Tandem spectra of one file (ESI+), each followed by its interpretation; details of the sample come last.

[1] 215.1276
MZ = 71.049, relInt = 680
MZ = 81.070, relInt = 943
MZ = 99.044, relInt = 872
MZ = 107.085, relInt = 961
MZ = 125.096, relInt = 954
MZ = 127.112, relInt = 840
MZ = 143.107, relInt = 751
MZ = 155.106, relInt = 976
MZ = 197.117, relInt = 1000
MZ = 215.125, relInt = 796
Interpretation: Unassigned. Elutes at 113 s.

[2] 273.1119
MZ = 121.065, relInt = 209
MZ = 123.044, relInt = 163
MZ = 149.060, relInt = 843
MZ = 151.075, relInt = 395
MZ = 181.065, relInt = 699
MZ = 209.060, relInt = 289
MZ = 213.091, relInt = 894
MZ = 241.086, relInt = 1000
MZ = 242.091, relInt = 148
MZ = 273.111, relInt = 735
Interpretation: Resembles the [M+H]+ spectrum of Rhapontigenin (COc1ccc(C=Cc2cc(O)cc(O)c2)cc1O, m/z 259.0965); the precursor differs by +CH2. Formula C16H16O4, [M+H]+. Treat the relationship as a lead only. Elutes at 114 s.
Peaks:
  121.065 C8H9O+
  123.044 C7H7O2+
  149.060 C9H9O2+
  151.075 C9H11O2+
  181.065 C13H9O+ (loss of C3H8O3)
  209.060 C14H9O2+ (loss of C2H8O2)
  213.091 C14H13O2+ (loss of C2H4O2)
  241.086 C15H13O3+ (loss of CH4O)
  273.111 precursor

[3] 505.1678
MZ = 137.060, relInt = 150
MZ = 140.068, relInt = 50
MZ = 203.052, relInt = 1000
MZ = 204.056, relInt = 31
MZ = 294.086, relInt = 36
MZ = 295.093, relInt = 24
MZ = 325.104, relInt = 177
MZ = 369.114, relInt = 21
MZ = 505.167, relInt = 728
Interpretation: C23H30O11, seen as [M+Na]+. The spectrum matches Hovetrichoside A, COc1cc(C(CO)C(OC2OC(CO)C(O)C(O)C2O)c2ccc(O)c(OC)c2)ccc1O (MSI level 2). Isomers are not excluded. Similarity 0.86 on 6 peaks. Elutes at 116 s.
Peaks:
  137.060 C8H9O2+
  203.052 C6H12NaO6+
  295.093 C16H16NaO4+
  325.104 C17H18NaO5+
  505.167 precursor

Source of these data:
Source given for the study: built environment
Mass spectrometer: Q Exactive
Study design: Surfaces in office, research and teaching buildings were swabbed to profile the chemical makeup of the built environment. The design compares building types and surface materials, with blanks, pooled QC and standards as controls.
Extract: 50% ethanol
Method: C18 positive ESI Q Exactive Plus
Project: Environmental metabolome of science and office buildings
Keywords: built environment
